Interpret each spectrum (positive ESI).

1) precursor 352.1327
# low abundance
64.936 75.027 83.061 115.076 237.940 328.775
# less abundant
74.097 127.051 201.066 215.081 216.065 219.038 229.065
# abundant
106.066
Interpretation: Best formula C16H21N3O4S as [M+H]+; not identified further. Observed at 150 s.
Peak assignments: m/z 74.097 C4H12N+; m/z 75.027 C3H7S+; m/z 83.061 C4H7N2+; m/z 106.066 C7H8N+; m/z 115.076 C6H11O2+; m/z 127.051 C5H7N2O2+; m/z 201.066 C11H9N2O2+; m/z 215.081 C12H11N2O2+; m/z 216.065 C12H10NO3+; m/z 229.065 C9H13N2O3S+

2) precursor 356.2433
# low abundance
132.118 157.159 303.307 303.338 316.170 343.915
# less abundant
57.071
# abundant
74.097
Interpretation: Ion formula C19H34NO5+; adduct and structure open. Observed at 179 s.
Peak assignments: m/z 57.071 C4H9+; m/z 74.097 C4H12N+

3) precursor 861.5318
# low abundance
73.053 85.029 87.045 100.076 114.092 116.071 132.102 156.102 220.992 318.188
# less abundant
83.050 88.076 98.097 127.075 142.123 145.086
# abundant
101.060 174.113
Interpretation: Ion formula C43H77N2O15+; adduct and structure open. Observed at 237 s.
Peak assignments: m/z 83.050 C5H7O+; m/z 88.076 C4H10NO+; m/z 98.097 C6H12N+; m/z 101.060 C5H9O2+; m/z 114.092 C6H12NO+; m/z 116.071 C5H10NO2+; m/z 127.075 C7H11O2+; m/z 132.102 C6H14NO2+; m/z 142.123 C8H16NO+; m/z 145.086 C7H13O3+; m/z 156.102 C8H14NO2+; m/z 174.113 C8H16NO3+

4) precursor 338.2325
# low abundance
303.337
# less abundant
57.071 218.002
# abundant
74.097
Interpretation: Ion formula C19H32NO4+; adduct and structure open. Observed at 245 s.
Peak assignments: m/z 57.071 C4H9+; m/z 74.097 C4H12N+

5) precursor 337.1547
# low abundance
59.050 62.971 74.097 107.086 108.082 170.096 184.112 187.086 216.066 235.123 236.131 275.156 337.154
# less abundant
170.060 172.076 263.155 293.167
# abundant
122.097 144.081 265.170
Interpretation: Ion C20H21N2O3+, likely [M+H]+ of C20H20N2O3; structure open. Observed at 252 s.
Peak assignments: m/z 59.050 C3H7O+; m/z 107.086 C8H11+; m/z 108.082 C7H10N+; m/z 122.097 C8H12N+; m/z 144.081 C10H10N+; m/z 170.060 C11H8NO+; m/z 170.096 C12H12N+; m/z 172.076 C11H10NO+; m/z 184.112 C13H14N+; m/z 187.086 C11H11N2O+; m/z 216.066 C12H10NO3+; m/z 235.123 C16H15N2+; m/z 263.155 C18H19N2+ loss of C2H2O3; m/z 265.170 C18H21N2+ loss of C2O3; m/z 337.154 C20H21N2O3+ (precursor)

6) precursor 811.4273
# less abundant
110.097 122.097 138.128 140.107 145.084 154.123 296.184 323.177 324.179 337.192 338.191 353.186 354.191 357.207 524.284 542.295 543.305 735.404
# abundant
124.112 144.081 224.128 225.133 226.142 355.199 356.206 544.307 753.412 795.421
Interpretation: vinblastine, CCC1(O)CC2CN(CCc3c([nH]c4ccccc34)C(C(=O)OC)(c3cc4c(cc3OC)N(C)C3C(O)(C(=O)OC)C(OC(C)=O)C5(CC)C=CCN6CCC43C65)C2)C1 or a close isomer (C46H58N4O9, [M+H]+). Likely class: Vinca alkaloids. Observed at 311 s.
Structure candidates for C46H58N4O9 [M+H]+, most likely first: vinblastine, CCC1(O)CC2CN(CCc3c([nH]c4ccccc34)C(C(=O)OC)(c3cc4c(cc3OC)N(C)C3C(O)(C(=O)OC)C(OC(C)=O)C5(CC)C=CCN6CCC43C65)C2)C1, p=46%; CCC1(O)CC2CN(CCc3c([nH]c4ccccc34)C(C(=O)OC)(c3cc4c(cc3OC)N(C)C3C(O)(C(=O)OC)C(C(=O)OC)C5(CC)C=CCN6CCC43C65)C2)C1, p=13%; CCC1(O)CC2CN(CCc3c([nH]c4ccccc34)C(C(=O)OC)(c3cc4c(cc3OC)N(C)C3C(O)(OC(C)=O)C(OC(C)=O)C5(CC)C=CCN6CCC43C65)C2)C1, p=8%; Vinrosidine, CCC1CN2CCc3c([nH]c4ccccc34)C(C(=O)OC)(c3cc4c(cc3OC)N(C)C3C(O)(C(=O)OC)C(OC(C)=O)C5(CC)C=CCN6CCC43C65)CC(C2)C1O, p=4%; other, p=29%
Peak assignments: m/z 110.097 C7H12N+; m/z 122.097 C8H12N+; m/z 124.112 C8H14N+; m/z 138.128 C9H16N+; m/z 140.107 C8H14NO+; m/z 144.081 C10H10N+; m/z 154.123 C9H16NO+; m/z 224.128 C12H18NO3+; m/z 225.133 C9H21O6+; m/z 226.142 C10H18N4O2+•; m/z 296.184 C14H24N4O3+•; m/z 323.177 C20H23N2O2+; m/z 337.192 C21H25N2O2+; m/z 338.191 C25H24N+; m/z 353.186 C21H25N2O3+; m/z 354.191 C18H28NO6+; m/z 355.199 C18H29NO6+•; m/z 542.295 C25H42N4O9+•; m/z 544.307 C34H42NO5+; m/z 753.412 C45H57N2O8+ loss of CH2N2O

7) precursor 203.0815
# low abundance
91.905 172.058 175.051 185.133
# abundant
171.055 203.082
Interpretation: Ion formula C11H11N2O2+; adduct and structure open. Observed at 352 s.
Peak assignments: m/z 171.055 C10H7N2O+ loss of CH4O; m/z 203.082 C11H11N2O2+ (precursor)

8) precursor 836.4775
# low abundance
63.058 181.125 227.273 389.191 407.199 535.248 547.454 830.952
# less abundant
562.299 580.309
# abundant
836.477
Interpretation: Ion C42H71NNaO14+, likely [M+Na]+ of C42H71NO14; structure open. Likely class: Fatty Acyls. This ion alone may not settle the call. Observed at 439 s.
Peak assignments: m/z 227.273 C16H35+; m/z 389.191 C29H25O+; m/z 562.299 C28H45NNaO9+; m/z 580.309 C28H47NNaO10+; m/z 836.477 C42H71NNaO14+ (precursor)

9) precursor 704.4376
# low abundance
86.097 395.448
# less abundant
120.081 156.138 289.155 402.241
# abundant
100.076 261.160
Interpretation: Ion C40H58N5O6+, likely [M+H]+ of C40H57N5O6; structure open. Likely class: Polypeptides. Observed at 477 s.
Structure candidates, most likely first: C=C(C)C(=O)C(CC(C)C)NC(=O)C(Cc1ccccc1)NC(=O)C(CC(C)C)NC(=O)C(CCc1ccccc1)NC(=O)CN1CCOCC1 as [M+H]+, p=46%; CC(C)CC(NC(=O)C(CCc1ccccc1)NC(=O)CN1CCOCC1)C(=O)NC(Cc1ccccc1)C(=O)NC(CC(C)C)C(=O)C(C)(C)O as [M+H-H2O]+, p=14%; other, p=40%
Peak assignments: m/z 86.097 C5H12N+; m/z 100.076 C5H10NO+; m/z 120.081 C8H10N+; m/z 156.138 C9H18NO+; m/z 261.160 C15H21N2O2+; m/z 289.155 C16H21N2O3+

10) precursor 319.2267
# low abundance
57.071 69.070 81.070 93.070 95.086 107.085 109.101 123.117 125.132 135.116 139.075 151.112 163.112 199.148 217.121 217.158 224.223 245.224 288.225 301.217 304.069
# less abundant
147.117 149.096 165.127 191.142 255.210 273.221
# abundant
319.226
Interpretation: Ion C20H31O3+, likely [M+H]+ of C20H30O3; structure open. Likely class: Prenol lipids. Observed at 604 s.
Peak assignments: m/z 57.071 C4H9+; m/z 69.070 C5H9+; m/z 81.070 C6H9+; m/z 93.070 C7H9+; m/z 95.086 C7H11+; m/z 107.085 C8H11+; m/z 109.101 C8H13+; m/z 123.117 C9H15+; m/z 125.132 C9H17+; m/z 139.075 C8H11O2+; m/z 147.117 C11H15+; m/z 149.096 C10H13O+; m/z 151.112 C10H15O+; m/z 163.112 C11H15O+; m/z 165.127 C11H17O+; m/z 199.148 C15H19+; m/z 217.158 C15H21O+; m/z 255.210 C19H27+ loss of CH2O2 + H2O; m/z 273.221 C19H29O+ loss of CH2O2; m/z 301.217 C20H29O2+ loss of H2O; m/z 319.226 C20H31O3+ (precursor)

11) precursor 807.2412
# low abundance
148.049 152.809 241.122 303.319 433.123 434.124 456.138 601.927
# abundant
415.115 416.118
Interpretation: Ion formula C46H40NaO12+; adduct and structure open. This ion alone may not settle the call. Observed at 605 s.
Peak assignments: m/z 415.115 C23H20NaO6+; m/z 416.118 C30H17NaO+•; m/z 433.123 C32H17O2+

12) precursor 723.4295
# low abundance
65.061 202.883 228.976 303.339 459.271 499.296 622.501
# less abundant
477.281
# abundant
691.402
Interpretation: Ion C37H64NaO12+, likely [M+Na]+ of C37H64O12; structure open. Observed at 701 s.
Peak assignments: m/z 691.402 C36H60NaO11+ loss of CH4O

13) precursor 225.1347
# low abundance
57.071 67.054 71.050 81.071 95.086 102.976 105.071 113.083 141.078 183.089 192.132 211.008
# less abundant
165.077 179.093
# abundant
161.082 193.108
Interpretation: Ion formula C10H17N4O2+; adduct and structure open. Observed at 847 s.
Peak assignments: m/z 57.071 C4H9+; m/z 67.054 C5H7+; m/z 71.050 C4H7O+; m/z 81.071 C6H9+; m/z 95.086 C7H11+; m/z 105.071 C8H9+; m/z 113.083 C4H9N4+; m/z 141.078 C5H9N4O+ loss of C5H8O; m/z 161.082 C8H9N4+ loss of C2H8O2; m/z 165.077 C7H9N4O+ loss of C3H8O; m/z 179.093 C8H11N4O+ loss of C2H6O; m/z 193.108 C9H13N4O+ loss of CH4O

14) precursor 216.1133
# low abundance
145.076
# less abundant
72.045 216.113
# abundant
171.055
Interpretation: Ion C12H14N3O+, likely [M+H]+ of C12H13N3O; structure open. Observed at 849 s.
Peak assignments: m/z 72.045 C3H6NO+; m/z 145.076 C9H9N2+ loss of C3H5NO; m/z 171.055 C10H7N2O+ loss of C2H7N; m/z 216.113 C12H14N3O+ (precursor)

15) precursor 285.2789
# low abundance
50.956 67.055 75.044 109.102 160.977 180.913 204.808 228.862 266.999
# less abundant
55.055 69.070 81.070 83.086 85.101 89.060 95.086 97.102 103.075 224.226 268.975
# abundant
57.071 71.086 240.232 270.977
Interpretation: Ion C18H37O2+, likely [M+H]+ of C18H36O2; structure open. Observed at 864 s.
Peak assignments: m/z 55.055 C4H7+; m/z 57.071 C4H9+; m/z 67.055 C5H7+; m/z 69.070 C5H9+; m/z 71.086 C5H11+; m/z 75.044 C3H7O2+; m/z 81.070 C6H9+; m/z 83.086 C6H11+; m/z 85.101 C6H13+; m/z 95.086 C7H11+; m/z 97.102 C7H13+; m/z 103.075 C5H11O2+; m/z 109.102 C8H13+

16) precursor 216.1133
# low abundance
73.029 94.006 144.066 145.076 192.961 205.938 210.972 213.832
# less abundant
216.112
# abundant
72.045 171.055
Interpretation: Ion C12H14N3O+, likely [M+H]+ of C12H13N3O; structure open. Observed at 870 s.
Peak assignments: m/z 72.045 C3H6NO+; m/z 145.076 C9H9N2+ loss of C3H5NO; m/z 171.055 C10H7N2O+ loss of C2H7N; m/z 216.112 C12H14N3O+ (precursor)

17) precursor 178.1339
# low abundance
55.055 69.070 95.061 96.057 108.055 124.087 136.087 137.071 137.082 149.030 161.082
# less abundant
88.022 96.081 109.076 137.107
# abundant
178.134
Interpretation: Ion formula C10H16N3+; adduct and structure open. Observed at 955 s.
Peak assignments: m/z 55.055 C4H7+; m/z 69.070 C5H9+; m/z 95.061 C5H7N2+ loss of C5H9N; m/z 96.057 C4H6N3+ loss of C6H10; m/z 96.081 C6H10N+ loss of C4H6N2; m/z 108.055 C5H6N3+ loss of C5H10; m/z 109.076 C6H9N2+ loss of C4H7N; m/z 124.087 C6H10N3+ loss of C4H6; m/z 136.087 C7H10N3+ loss of C3H6; m/z 137.107 C8H13N2+ loss of C2H3N; m/z 178.134 C10H16N3+ (precursor)

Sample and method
Acquired on: Q Exactive HF
Preparation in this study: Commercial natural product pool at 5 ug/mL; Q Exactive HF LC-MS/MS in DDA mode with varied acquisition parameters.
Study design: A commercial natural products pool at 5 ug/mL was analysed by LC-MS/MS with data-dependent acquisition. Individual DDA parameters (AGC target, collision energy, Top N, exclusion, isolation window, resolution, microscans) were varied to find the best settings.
Dose: 5 ug/mL
Material: commercial natural products pool
Method: DDA, isotope exclusion off
Title: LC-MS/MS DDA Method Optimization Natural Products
